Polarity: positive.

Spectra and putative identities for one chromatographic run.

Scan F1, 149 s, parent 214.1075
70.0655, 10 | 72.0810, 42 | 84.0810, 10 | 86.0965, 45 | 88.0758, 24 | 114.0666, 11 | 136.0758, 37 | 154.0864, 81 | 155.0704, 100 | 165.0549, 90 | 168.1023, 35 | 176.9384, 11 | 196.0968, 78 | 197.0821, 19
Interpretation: The ion is C10H16NO4+. Confidence 1.00.
Peak formulas, by exact mass: 196.0968 C10H14NO3+ (loss of H2O); 168.1023 C9H14NO2+ (loss of CH2O2); 165.0549 C9H9O3+ (loss of CH7NO); 155.0704 C8H11O3+ (loss of C2H5NO); 154.0864 C8H12NO2+ (loss of C2H4O2); 136.0758 C8H10NO+ (loss of C2H6O3); 88.0758 C4H10NO+ (loss of C6H6O3); 86.0965 C5H12N+ (loss of C5H4O4); 84.0810 C5H10N+ (loss of C5H6O4); 72.0810 C4H10N+ (loss of C6H6O4); 70.0655 C4H8N+ (loss of C6H8O4)

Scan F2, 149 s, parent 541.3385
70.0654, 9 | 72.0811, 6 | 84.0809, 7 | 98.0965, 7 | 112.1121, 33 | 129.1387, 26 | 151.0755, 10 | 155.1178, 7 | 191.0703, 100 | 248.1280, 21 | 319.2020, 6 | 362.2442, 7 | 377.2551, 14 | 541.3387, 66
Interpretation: Likely formula C30H44N4O5 ([M+H]+, ion C30H45N4O5+). Confidence 0.90.
Peak formulas, by exact mass: 541.3387 C30H45N4O5+ (precursor); 377.2551 C20H33N4O3+ (loss of C10H12O2); 362.2442 C20H32N3O3+ (loss of C10H13NO2); 319.2020 C18H27N2O3+; 248.1280 C14H18NO3+; 191.0703 C11H11O3+; 155.1178 C8H15N2O+; 151.0755 C9H11O2+; 129.1387 C7H17N2+; 112.1121 C7H14N+; 98.0965 C6H12N+; 84.0809 C5H10N+; 72.0811 C4H10N+; 70.0654 C4H8N+

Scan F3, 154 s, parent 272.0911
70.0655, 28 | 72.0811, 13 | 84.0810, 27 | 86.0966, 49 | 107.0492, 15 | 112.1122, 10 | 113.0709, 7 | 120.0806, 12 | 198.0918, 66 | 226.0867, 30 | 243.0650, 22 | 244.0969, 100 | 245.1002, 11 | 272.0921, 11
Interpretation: Likely formula C15H13NO4 ([M+H]+, ion C15H14NO4+). Confidence 0.72.
Peak formulas, by exact mass: 272.0921 C15H14NO4+ (precursor); 244.0969 C14H14NO3+ (loss of CO); 243.0650 C14H11O4+ (loss of CH3N); 226.0867 C14H12NO2+ (loss of CH2O2); 198.0918 C13H12NO+ (loss of C2H2O3); 120.0806 C8H10N+ (loss of C7H4O4); 107.0492 C7H7O+ (loss of C8H7NO3); 70.0655 C4H8N+

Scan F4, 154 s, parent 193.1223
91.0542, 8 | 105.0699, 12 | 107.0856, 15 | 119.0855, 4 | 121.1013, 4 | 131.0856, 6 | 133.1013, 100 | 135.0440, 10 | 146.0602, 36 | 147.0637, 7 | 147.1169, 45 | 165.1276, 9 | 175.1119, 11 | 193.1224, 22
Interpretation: The ion is C12H17O2+. Confidence 1.00.
Peak formulas, by exact mass: 193.1224 C12H17O2+ (precursor); 175.1119 C12H15O+ (loss of H2O); 165.1276 C11H17O+ (loss of CO); 147.1169 C11H15+ (loss of CH2O2); 135.0440 C8H7O2+ (loss of C4H10); 133.1013 C10H13+ (loss of C2H4O2); 131.0856 C10H11+ (loss of C2H6O2); 121.1013 C9H13+ (loss of C3H4O2); 119.0855 C9H11+ (loss of C3H6O2); 107.0856 C8H11+ (loss of C4H6O2); 105.0699 C8H9+ (loss of C4H8O2); 91.0542 C7H7+ (loss of C5H10O2)

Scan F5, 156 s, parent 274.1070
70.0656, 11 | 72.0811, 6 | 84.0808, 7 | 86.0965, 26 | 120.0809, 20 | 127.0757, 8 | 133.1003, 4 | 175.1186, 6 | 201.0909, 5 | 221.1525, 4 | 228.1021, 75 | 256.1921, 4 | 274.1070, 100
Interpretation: Likely formula C15H15NO4 ([M+H]+, ion C15H16NO4+). Class: Carboxylic acids and derivatives. Confidence 0.92.
Peak formulas, by exact mass: 274.1070 C15H16NO4+ (precursor); 228.1021 C14H14NO2+ (loss of CH2O2); 201.0909 C13H13O2+ (loss of C2H3NO2); 133.1003 C10H13+ (loss of C5H3NO4); 127.0757 C7H11O2+ (loss of C8H5NO2); 120.0809 C8H10N+ (loss of C7H6O4); 84.0808 C5H10N+ (loss of C10H6O4); 72.0811 C4H10N+; 70.0656 C4H8N+

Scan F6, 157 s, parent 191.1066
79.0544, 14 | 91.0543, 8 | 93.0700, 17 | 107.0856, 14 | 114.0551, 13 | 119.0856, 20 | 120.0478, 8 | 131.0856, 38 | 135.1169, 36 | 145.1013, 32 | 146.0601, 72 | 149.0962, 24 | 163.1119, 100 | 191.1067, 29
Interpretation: The ion is C12H15O2+. Confidence 0.99.
Peak formulas, by exact mass: 191.1067 C12H15O2+ (precursor); 163.1119 C11H15O+ (loss of CO); 149.0962 C10H13O+ (loss of C2H2O); 145.1013 C11H13+ (loss of CH2O2); 135.1169 C10H15+ (loss of C2O2); 131.0856 C10H11+ (loss of C2H4O2); 119.0856 C9H11+ (loss of C3H4O2); 107.0856 C8H11+ (loss of C4H4O2); 93.0700 C7H9+ (loss of C5H6O2); 91.0543 C7H7+ (loss of C5H8O2); 79.0544 C6H7+ (loss of C6H8O2)

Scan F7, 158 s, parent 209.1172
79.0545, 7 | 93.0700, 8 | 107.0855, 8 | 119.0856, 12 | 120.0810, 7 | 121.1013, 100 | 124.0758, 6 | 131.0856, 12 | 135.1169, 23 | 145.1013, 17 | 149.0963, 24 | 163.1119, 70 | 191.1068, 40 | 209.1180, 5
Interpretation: The ion is C12H17O3+. Confidence 1.00.
Peak formulas, by exact mass: 209.1180 C12H17O3+ (precursor); 191.1068 C12H15O2+ (loss of H2O); 163.1119 C11H15O+ (loss of CH2O2); 149.0963 C10H13O+ (loss of C2H4O2); 145.1013 C11H13+ (loss of CH2O2 + H2O); 135.1169 C10H15+ (loss of C2H2O3); 131.0856 C10H11+ (loss of C2H6O3); 121.1013 C9H13+ (loss of C3H4O3); 119.0856 C9H11+ (loss of C3H6O3); 107.0855 C8H11+ (loss of C4H6O3); 93.0700 C7H9+ (loss of C5H8O3); 79.0545 C6H7+ (loss of C6H10O3)

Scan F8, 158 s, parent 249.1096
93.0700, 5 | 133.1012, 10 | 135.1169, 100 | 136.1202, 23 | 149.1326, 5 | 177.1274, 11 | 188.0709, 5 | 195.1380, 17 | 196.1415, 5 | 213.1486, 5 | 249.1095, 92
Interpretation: The ion is C12H18NaO4+. This ion alone may not settle the call. Confidence 0.97.
Peak formulas, by exact mass: 249.1095 C12H18NaO4+ (precursor); 135.1169 C10H15+ (loss of C2H3NaO4); 133.1012 C10H13+ (loss of C2H5NaO4); 93.0700 C7H9+ (loss of C5H9NaO4)

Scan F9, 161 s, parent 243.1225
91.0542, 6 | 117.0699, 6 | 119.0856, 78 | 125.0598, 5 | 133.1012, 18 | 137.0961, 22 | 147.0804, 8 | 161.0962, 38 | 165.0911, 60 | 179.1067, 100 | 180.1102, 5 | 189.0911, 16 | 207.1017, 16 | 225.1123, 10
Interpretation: Likely formula C12H18O5 ([M+H]+, ion C12H19O5+). Confidence 0.89.
Peak formulas, by exact mass: 225.1123 C12H17O4+ (loss of H2O); 207.1017 C12H15O3+ (loss of 2 H2O); 189.0911 C12H13O2+ (loss of 3 H2O); 179.1067 C11H15O2+ (loss of CH2O2 + H2O); 165.0911 C10H13O2+ (loss of C2H6O3); 161.0962 C11H13O+ (loss of CH6O4); 147.0804 C10H11O+ (loss of C2H8O4); 137.0961 C9H13O+ (loss of C3H6O4); 133.1012 C10H13+ (loss of C2H6O5); 125.0598 C7H9O2+ (loss of C5H10O3); 119.0856 C9H11+ (loss of C3H8O5); 117.0699 C9H9+ (loss of C3H10O5); 91.0542 C7H7+ (loss of C5H12O5)

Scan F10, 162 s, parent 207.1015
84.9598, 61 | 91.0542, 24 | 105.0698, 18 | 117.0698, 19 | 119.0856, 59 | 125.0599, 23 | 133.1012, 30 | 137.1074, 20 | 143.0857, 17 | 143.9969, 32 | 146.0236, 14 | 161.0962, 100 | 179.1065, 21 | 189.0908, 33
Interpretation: The ion is C12H15O3+. Confidence 1.00. Possibly an in-source product of F9.
Peak formulas, by exact mass: 189.0908 C12H13O2+ (loss of H2O); 179.1065 C11H15O2+ (loss of CO); 161.0962 C11H13O+ (loss of CH2O2); 143.0857 C11H11+ (loss of CH2O2 + H2O); 133.1012 C10H13+ (loss of C2H2O3); 125.0599 C7H9O2+ (loss of C5H6O); 119.0856 C9H11+ (loss of C3H4O3); 117.0698 C9H9+ (loss of C3H6O3); 105.0698 C8H9+ (loss of C4H6O3); 91.0542 C7H7+ (loss of C5H8O3)

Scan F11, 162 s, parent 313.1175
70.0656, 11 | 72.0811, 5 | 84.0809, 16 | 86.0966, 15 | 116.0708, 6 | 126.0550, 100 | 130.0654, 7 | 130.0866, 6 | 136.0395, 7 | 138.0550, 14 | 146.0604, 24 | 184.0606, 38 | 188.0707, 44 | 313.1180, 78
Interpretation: Likely formula C17H16N2O4 ([M+H]+, ion C17H17N2O4+). Confidence 0.98.
Candidates for C17H16N2O4 [M+H]+, with the chance of each: Calipyridone C, Cc1cc(O)cc(=O)n1C(Cc1c[nH]c2ccccc12)C(=O)O (0.50); 2-(2,6-dihydroxyanilino)-3-(1H-indol-3-yl)propanoic acid, O=C(O)C(Cc1c[nH]c2ccccc12)Nc1c(O)cccc1O (0.03); not listed (0.47)
Peak formulas, by exact mass: 313.1180 C17H17N2O4+ (precursor); 188.0707 C11H10NO2+ (loss of C6H7NO2); 184.0606 C8H10NO4+ (loss of C9H7N); 146.0604 C9H8NO+ (loss of C8H9NO3); 138.0550 C7H8NO2+ (loss of C10H9NO2); 136.0395 C7H6NO2+ (loss of C10H11NO2); 130.0654 C9H8N+ (loss of C8H9NO4); 126.0550 C6H8NO2+ (loss of C11H9NO2); 116.0708 C5H10NO2+ (loss of C12H7NO2); 84.0809 C5H10N+; 72.0811 C4H10N+; 70.0656 C4H8N+

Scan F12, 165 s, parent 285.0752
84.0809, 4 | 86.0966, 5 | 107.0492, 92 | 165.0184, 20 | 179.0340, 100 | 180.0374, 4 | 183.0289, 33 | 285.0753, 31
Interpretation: The ion is C16H13O5+. Confidence 0.96.
Candidates, with the chance of each: O=C1c2ccc3c(c2OC1Cc1ccc(O)cc1)OCO3 as [M+H]+ (0.07); O=C1c2c(cc(O)c(O)c2O)OCC1Cc1ccc(O)cc1 as [M+H-H2O]+ (0.04); not listed (0.89)
Peak formulas, by exact mass: 285.0753 C16H13O5+ (precursor); 183.0289 C8H7O5+ (loss of C8H6); 179.0340 C9H7O4+ (loss of C7H6O); 165.0184 C8H5O4+ (loss of C8H8O); 107.0492 C7H7O+ (loss of C9H6O4)

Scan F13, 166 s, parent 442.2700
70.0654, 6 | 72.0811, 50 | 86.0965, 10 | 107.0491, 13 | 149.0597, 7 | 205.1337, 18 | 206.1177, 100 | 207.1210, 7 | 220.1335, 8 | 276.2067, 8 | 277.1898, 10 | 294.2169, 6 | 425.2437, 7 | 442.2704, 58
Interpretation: Likely formula C25H35N3O4 ([M+H]+, ion C25H36N3O4+). Class: Phenols. Confidence 0.97.
Candidates for C25H35N3O4 [M+H]+, with the chance of each: NCCCCN(CCCNC(=O)CCc1ccc(O)cc1)C(=O)CCc1ccc(O)cc1 (in silico) (0.17); O=C(CCc1ccc(O)cc1)NCCCCNCCCNC(=O)CCc1ccc(O)cc1 (in silico) (0.03); not listed (0.80)
Peak formulas, by exact mass: 442.2704 C25H36N3O4+ (precursor); 425.2437 C25H33N2O4+ (loss of NH3); 294.2169 C16H28N3O2+ (loss of C9H8O2); 276.2067 C16H26N3O+ (loss of C9H10O3); 220.1335 C13H18NO2+; 206.1177 C12H16NO2+; 205.1337 C12H17N2O+; 149.0597 C9H9O2+; 107.0491 C7H7O+; 86.0965 C5H12N+; 72.0811 C4H10N+; 70.0654 C4H8N+

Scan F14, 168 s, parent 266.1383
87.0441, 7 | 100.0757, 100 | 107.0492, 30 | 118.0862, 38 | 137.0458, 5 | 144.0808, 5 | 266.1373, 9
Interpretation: The ion is C14H20NO4+. Confidence 1.00.
Peak formulas, by exact mass: 266.1373 C14H20NO4+ (precursor); 144.0808 C10H10N+ (loss of C4H10O4); 118.0862 C5H12NO2+ (loss of C9H8O2); 107.0492 C7H7O+ (loss of C7H13NO3); 100.0757 C5H10NO+ (loss of C9H10O3); 87.0441 C4H7O2+ (loss of C10H13NO2)

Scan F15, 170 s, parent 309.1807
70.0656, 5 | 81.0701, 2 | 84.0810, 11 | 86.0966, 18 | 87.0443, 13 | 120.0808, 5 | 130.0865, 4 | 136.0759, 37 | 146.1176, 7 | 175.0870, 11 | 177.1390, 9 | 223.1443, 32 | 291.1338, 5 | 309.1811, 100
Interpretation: Likely formula C16H24N2O4 ([M+H]+, ion C16H25N2O4+). Class: Carboxylic acids and derivatives. Confidence 0.79.
Peak formulas, by exact mass: 309.1811 C16H25N2O4+ (precursor); 223.1443 C12H19N2O2+ (loss of C4H6O2); 177.1390 C11H17N2+ (loss of C5H8O4); 175.0870 C10H11N2O+ (loss of C6H14O3); 146.1176 C7H16NO2+ (loss of C9H9NO2); 136.0759 C8H10NO+ (loss of C8H15NO3); 130.0865 C6H12NO2+ (loss of C10H13NO2); 120.0808 C8H10N+ (loss of C8H15NO4); 87.0443 C4H7O2+; 86.0966 C5H12N+; 84.0810 C5H10N+; 81.0701 C6H9+; 70.0656 C4H8N+

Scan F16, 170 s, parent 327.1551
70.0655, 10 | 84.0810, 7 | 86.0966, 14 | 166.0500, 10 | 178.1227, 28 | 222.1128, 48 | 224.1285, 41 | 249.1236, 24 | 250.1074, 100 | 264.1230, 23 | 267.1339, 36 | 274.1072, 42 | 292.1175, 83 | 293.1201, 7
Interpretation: Tentative composition C15H23N2O6+. Confidence 0.52.
Peak formulas, by exact mass: 292.1175 C15H18NO5+ (loss of H2O + NH3); 274.1072 C15H16NO4+ (loss of 2 H2O + NH3); 267.1339 C13H19N2O4+ (loss of C2H4O2); 264.1230 C14H18NO4+ (loss of CH5NO2); 250.1074 C13H16NO4+ (loss of C2H7NO2); 249.1236 C13H17N2O3+ (loss of C2H6O3); 224.1285 C12H18NO3+ (loss of C3H5NO3); 222.1128 C12H16NO3+ (loss of C3H7NO3); 178.1227 C11H16NO+ (loss of C4H7NO5); 166.0500 C8H8NO3+ (loss of C7H15NO3); 86.0966 C5H12N+; 84.0810 C5H10N+; 70.0655 C4H8N+

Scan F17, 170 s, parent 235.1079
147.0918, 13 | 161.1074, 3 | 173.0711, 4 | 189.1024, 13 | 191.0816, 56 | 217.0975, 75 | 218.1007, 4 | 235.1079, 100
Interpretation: The ion is C12H15N2O3+. Confidence 1.00.
Peak formulas, by exact mass: 235.1079 C12H15N2O3+ (precursor); 217.0975 C12H13N2O2+ (loss of H2O); 191.0816 C10H11N2O2+ (loss of C2H4O); 189.1024 C11H13N2O+ (loss of CH2O2); 173.0711 C10H9N2O+ (loss of C2H6O2); 161.1074 C10H13N2+ (loss of C2H2O3); 147.0918 C9H11N2+ (loss of C3H4O3)

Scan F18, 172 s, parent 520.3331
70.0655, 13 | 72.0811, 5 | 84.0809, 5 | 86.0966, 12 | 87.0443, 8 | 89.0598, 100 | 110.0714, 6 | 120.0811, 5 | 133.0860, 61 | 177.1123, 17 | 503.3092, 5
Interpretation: The ion is C22H50NO12+. Confidence 0.98.
Peak formulas, by exact mass: 503.3092 C22H47O12+ (loss of NH3); 177.1123 C8H17O4+; 133.0860 C6H13O3+; 89.0598 C4H9O2+; 87.0443 C4H7O2+

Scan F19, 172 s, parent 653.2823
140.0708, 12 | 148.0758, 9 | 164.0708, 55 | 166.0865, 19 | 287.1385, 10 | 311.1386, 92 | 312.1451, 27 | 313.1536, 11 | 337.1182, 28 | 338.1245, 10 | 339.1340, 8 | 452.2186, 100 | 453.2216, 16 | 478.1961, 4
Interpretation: Best formula C36H39F3N2O6 as [M+H]+; not identified further.
Peak formulas, by exact mass: 312.1451 C15H22NO6+; 311.1386 C18H19N2O3+; 287.1385 C16H19N2O3+; 166.0865 C9H12NO2+; 164.0708 C9H10NO2+; 148.0758 C9H10NO+; 140.0708 C7H10NO2+

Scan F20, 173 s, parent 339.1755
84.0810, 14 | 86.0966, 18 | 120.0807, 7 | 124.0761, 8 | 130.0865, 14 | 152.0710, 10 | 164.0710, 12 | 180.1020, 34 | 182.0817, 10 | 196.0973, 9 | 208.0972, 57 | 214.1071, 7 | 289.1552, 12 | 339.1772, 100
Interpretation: C13H27N2O8+ fits the precursor and fragments; [M+H]+ of C13H26N2O8. Structure not assigned.
Peak formulas, by exact mass: 339.1772 C13H27N2O8+ (precursor); 214.1071 C10H16NO4+ (loss of C3H11NO4); 208.0972 C11H14NO3+ (loss of C2H13NO5); 196.0973 C10H14NO3+ (loss of C3H13NO5); 182.0817 C9H12NO3+ (loss of C4H15NO5); 180.1020 C10H14NO2+ (loss of C3H13NO6); 164.0710 C9H10NO2+ (loss of C4H17NO6); 152.0710 C8H10NO2+ (loss of C5H17NO6); 130.0865 C6H12NO2+; 124.0761 C7H10NO+; 120.0807 C8H10N+; 86.0966 C5H12N+; 84.0810 C5H10N+

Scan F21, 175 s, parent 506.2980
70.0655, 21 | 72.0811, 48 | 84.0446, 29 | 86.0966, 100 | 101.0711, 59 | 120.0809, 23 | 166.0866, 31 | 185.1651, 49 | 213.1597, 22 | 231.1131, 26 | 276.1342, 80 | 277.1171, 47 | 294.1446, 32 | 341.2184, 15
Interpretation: Likely formula C25H39N5O6 ([M+H]+, ion C25H40N5O6+). Class: Polypeptides. Confidence 0.99.
Candidates for C25H39N5O6 [M+H]+, with the chance of each: CCC(C)C(N)C(=O)NC(C(=O)NC(CCC(N)=O)C(=O)NC(Cc1ccccc1)C(=O)O)C(C)C (in silico) (0.20); not listed (0.80)
Peak formulas, by exact mass: 341.2184 C16H29N4O4+ (loss of C9H11NO2); 294.1446 C14H20N3O4+; 276.1342 C14H18N3O3+; 231.1131 C13H15N2O2+; 213.1597 C11H21N2O2+; 185.1651 C10H21N2O+; 166.0866 C9H12NO2+; 120.0809 C8H10N+; 101.0711 C4H9N2O+; 86.0966 C5H12N+; 84.0446 C4H6NO+; 72.0811 C4H10N+; 70.0655 C4H8N+

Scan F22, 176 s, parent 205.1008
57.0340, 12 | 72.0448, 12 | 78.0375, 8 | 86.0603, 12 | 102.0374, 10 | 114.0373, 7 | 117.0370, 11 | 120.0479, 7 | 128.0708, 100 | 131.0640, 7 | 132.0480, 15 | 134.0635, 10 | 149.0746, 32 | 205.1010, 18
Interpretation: Likely formula C8H16N2O2S ([M+H]+, ion C8H17N2O2S+). Class: Carboxylic acids and derivatives. Confidence 0.95.
Candidates for C8H16N2O2S [M+H]+, with the chance of each: CCC(=O)NCCC(=O)NCCS (in silico) (0.10); not listed (0.90)
Peak formulas, by exact mass: 205.1010 C8H17N2O2S+ (precursor); 149.0746 C5H13N2OS+ (loss of C3H4O); 134.0635 C5H12NOS+ (loss of C3H5NO); 132.0480 C5H10NOS+ (loss of C3H7NO); 131.0640 C5H11N2S+ (loss of C3H6O2); 128.0708 C6H10NO2+ (loss of C2H7NS); 120.0479 C4H10NOS+ (loss of C4H7NO); 117.0370 C5H9OS+ (loss of C3H8N2O); 114.0373 C5H8NS+ (loss of C3H9NO2); 102.0374 C4H8NS+ (loss of C4H9NO2); 86.0603 C4H8NO+ (loss of C4H9NOS); 78.0375 C2H8NS+ (loss of C6H9NO2); 72.0448 C3H6NO+ (loss of C5H11NOS); 57.0340 C3H5O+ (loss of C5H12N2OS)

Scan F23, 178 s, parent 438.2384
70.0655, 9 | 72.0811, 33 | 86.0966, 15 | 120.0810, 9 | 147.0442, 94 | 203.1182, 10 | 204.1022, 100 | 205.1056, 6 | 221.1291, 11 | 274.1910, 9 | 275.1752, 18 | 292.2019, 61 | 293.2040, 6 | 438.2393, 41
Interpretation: Formula C25H31N3O4, ion [M+H]+. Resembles Dicoumaroyl Spermidine (O=C(C=Cc1ccc(O)cc1)NCCCCNCCCNC(=O)C=Cc1ccc(O)cc1) but not peak for peak; possibly an isomer.
Peak formulas, by exact mass: 438.2393 C25H32N3O4+ (precursor); 292.2019 C16H26N3O2+ (loss of C9H6O2); 275.1752 C16H23N2O2+ (loss of C9H9NO2); 274.1910 C16H24N3O+ (loss of C9H8O3); 221.1291 C12H17N2O2+; 204.1022 C12H14NO2+; 203.1182 C12H15N2O+; 147.0442 C9H7O2+; 72.0811 C4H10N+

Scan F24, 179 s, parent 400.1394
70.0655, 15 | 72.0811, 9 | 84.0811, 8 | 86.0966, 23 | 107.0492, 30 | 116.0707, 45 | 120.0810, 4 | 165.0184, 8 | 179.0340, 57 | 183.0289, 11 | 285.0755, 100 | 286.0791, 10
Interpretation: Likely formula C21H21NO7 ([M+H]+, ion C21H22NO7+). Confidence 0.98.
Peak formulas, by exact mass: 285.0755 C16H13O5+ (loss of C5H9NO2); 183.0289 C8H7O5+; 179.0340 C9H7O4+; 165.0184 C8H5O4+; 120.0810 C8H10N+; 116.0707 C5H10NO2+; 107.0492 C7H7O+; 86.0966 C5H12N+; 84.0811 C5H10N+; 72.0811 C4H10N+; 70.0655 C4H8N+

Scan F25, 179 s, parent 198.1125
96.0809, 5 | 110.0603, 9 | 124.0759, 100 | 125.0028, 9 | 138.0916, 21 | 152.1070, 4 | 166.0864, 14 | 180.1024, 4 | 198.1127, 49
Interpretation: Likely formula C10H15NO3 ([M+H]+, ion C10H16NO3+). Confidence 0.72.
Peak formulas, by exact mass: 198.1127 C10H16NO3+ (precursor); 180.1024 C10H14NO2+ (loss of H2O); 166.0864 C9H12NO2+ (loss of CH4O); 152.1070 C9H14NO+ (loss of CH2O2); 138.0916 C8H12NO+ (loss of C2H4O2); 124.0759 C7H10NO+ (loss of C3H6O2); 110.0603 C6H8NO+ (loss of C4H8O2); 96.0809 C6H10N+ (loss of C4H6O3)

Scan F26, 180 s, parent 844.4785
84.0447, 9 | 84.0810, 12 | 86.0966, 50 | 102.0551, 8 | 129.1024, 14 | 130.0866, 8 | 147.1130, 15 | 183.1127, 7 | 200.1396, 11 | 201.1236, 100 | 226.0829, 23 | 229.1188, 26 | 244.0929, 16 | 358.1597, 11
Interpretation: Likely formula C37H65N9O13 ([M+H]+, ion C37H66N9O13+). Confidence 0.95.
Peak formulas, by exact mass: 244.0929 C9H14N3O5+; 201.1236 C9H17N2O3+; 200.1396 C9H18N3O2+; 183.1127 C9H15N2O2+; 147.1130 C6H15N2O2+; 130.0866 C6H12NO2+; 129.1024 C6H13N2O+; 102.0551 C4H8NO2+; 86.0966 C5H12N+; 84.0810 C5H10N+; 84.0447 C4H6NO+

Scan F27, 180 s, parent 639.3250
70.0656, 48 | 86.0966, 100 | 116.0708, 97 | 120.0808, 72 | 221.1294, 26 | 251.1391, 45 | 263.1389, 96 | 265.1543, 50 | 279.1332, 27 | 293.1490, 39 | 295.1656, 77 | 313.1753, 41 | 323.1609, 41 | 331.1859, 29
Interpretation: Likely formula C30H46N4O11 ([M+H]+, ion C30H47N4O11+). Class: Carboxylic acids and derivatives. Confidence 0.96.
Candidates for C30H46N4O11 [M+H]+, with the chance of each: CC(C)CC(NC(=O)C(NCC(=O)C(O)C(O)C(O)CO)C(C)O)C(=O)NC(Cc1ccccc1)C(=O)N1CCCC1C(=O)O (in silico) (0.18); not listed (0.82)
Peak formulas, by exact mass: 331.1859 C15H27N2O6+; 323.1609 C16H23N2O5+; 313.1753 C15H25N2O5+; 295.1656 C15H23N2O4+; 293.1490 C15H21N2O4+; 279.1332 C14H19N2O4+; 265.1543 C14H21N2O3+; 263.1389 C14H19N2O3+; 251.1391 C13H19N2O3+; 221.1294 C12H17N2O2+; 120.0808 C8H10N+; 116.0708 C5H10NO2+; 86.0966 C5H12N+; 70.0656 C4H8N+

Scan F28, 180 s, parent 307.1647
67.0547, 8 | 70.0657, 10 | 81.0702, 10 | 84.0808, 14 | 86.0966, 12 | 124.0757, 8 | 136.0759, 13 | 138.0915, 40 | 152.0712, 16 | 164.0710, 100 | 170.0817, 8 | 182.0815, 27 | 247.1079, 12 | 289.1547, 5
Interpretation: Tentative composition C16H23N2O4+. Confidence 0.72.
Peak formulas, by exact mass: 289.1547 C16H21N2O3+ (loss of H2O); 247.1079 C13H15N2O3+ (loss of C3H8O); 182.0815 C9H12NO3+ (loss of C7H11NO); 170.0817 C8H12NO3+ (loss of C8H11NO); 164.0710 C9H10NO2+ (loss of C7H13NO2); 152.0712 C8H10NO2+ (loss of C8H13NO2); 138.0915 C8H12NO+ (loss of C8H11NO3); 136.0759 C8H10NO+ (loss of C8H13NO3); 124.0757 C7H10NO+ (loss of C9H13NO3); 86.0966 C5H12N+; 84.0808 C5H10N+; 81.0702 C6H9+; 70.0657 C4H8N+; 67.0547 C5H7+

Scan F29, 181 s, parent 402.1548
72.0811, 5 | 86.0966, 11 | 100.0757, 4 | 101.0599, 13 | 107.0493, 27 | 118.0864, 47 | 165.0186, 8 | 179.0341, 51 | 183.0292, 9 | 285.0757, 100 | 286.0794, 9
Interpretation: Tentative composition C21H24NO7+. Confidence 0.72.
Peak formulas, by exact mass: 285.0757 C16H13O5+ (loss of C5H11NO2); 183.0292 C8H7O5+; 179.0341 C9H7O4+; 165.0186 C8H5O4+; 118.0864 C5H12NO2+; 107.0493 C7H7O+; 101.0599 C5H9O2+; 100.0757 C5H10NO+; 86.0966 C5H12N+; 72.0811 C4H10N+

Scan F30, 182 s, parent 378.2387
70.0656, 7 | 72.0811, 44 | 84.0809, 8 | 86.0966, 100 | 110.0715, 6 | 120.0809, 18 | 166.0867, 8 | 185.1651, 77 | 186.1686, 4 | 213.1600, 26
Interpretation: Likely formula C20H31N3O4 ([M+H]+, ion C20H32N3O4+). Class: Polypeptides. Confidence 0.99.
Candidates for C20H31N3O4 [M+H]+, with the chance of each: Ile-Val-Phe, CCC(C)C(N)C(=O)NC(C(=O)NC(Cc1ccccc1)C(=O)O)C(C)C (0.44); Leu-Val-Phe, CC(C)CC(N)C(=O)NC(C(=O)NC(Cc1ccccc1)C(=O)O)C(C)C (0.04); Val-Ile-Phe, CCC(C)C(NC(=O)C(N)C(C)C)C(=O)NC(Cc1ccccc1)C(=O)O (0.03); not listed (0.49)
Peak formulas, by exact mass: 213.1600 C11H21N2O2+ (loss of C9H11NO2); 185.1651 C10H21N2O+ (loss of C10H11NO3); 166.0867 C9H12NO2+; 120.0809 C8H10N+; 110.0715 C5H8N3+; 86.0966 C5H12N+; 84.0809 C5H10N+; 72.0811 C4H10N+; 70.0656 C4H8N+

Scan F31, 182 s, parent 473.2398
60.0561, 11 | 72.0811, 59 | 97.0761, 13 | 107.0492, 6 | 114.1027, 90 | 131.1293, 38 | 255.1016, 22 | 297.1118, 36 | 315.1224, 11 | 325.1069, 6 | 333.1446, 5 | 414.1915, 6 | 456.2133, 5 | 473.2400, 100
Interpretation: Likely formula C24H32N4O6 ([M+H]+, ion C24H33N4O6+). Confidence 0.94.
Peak formulas, by exact mass: 473.2400 C24H33N4O6+ (precursor); 456.2133 C24H30N3O6+ (loss of NH3); 414.1915 C23H28NO6+ (loss of CH5N3); 333.1446 C17H21N2O5+ (loss of C7H12N2O); 325.1069 C19H17O5+ (loss of C5H16N4O); 315.1224 C18H19O5+ (loss of C6H14N4O); 297.1118 C18H17O4+ (loss of C6H16N4O2); 255.1016 C16H15O3+; 131.1293 C5H15N4+; 114.1027 C5H12N3+; 107.0492 C7H7O+; 97.0761 C5H9N2+; 72.0811 C4H10N+

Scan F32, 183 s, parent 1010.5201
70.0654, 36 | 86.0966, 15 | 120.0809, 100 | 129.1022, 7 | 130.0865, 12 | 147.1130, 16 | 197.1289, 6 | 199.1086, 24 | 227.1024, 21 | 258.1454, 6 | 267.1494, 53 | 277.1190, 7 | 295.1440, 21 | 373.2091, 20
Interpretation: Likely formula C49H71N9O14 ([M+H]+, ion C49H72N9O14+). Class: Carboxylic acids and derivatives. Confidence 0.92.
Peak formulas, by exact mass: 295.1440 C18H19N2O2+; 267.1494 C17H19N2O+; 227.1024 C10H15N2O4+; 199.1086 C9H15N2O3+; 197.1289 C10H17N2O2+; 147.1130 C6H15N2O2+; 130.0865 C6H12NO2+; 129.1022 C6H13N2O+; 120.0809 C8H10N+; 86.0966 C5H12N+; 70.0654 C4H8N+

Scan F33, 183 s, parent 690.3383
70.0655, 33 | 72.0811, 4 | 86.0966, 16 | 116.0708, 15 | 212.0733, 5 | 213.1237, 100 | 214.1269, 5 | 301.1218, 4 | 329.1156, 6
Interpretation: The ion is C30H52N5O11S+. Confidence 0.91.
Peak formulas, by exact mass: 213.1237 C10H17N2O3+; 212.0733 C10H14NO2S+; 116.0708 C5H10NO2+; 86.0966 C5H12N+; 72.0811 C4H10N+; 70.0655 C4H8N+
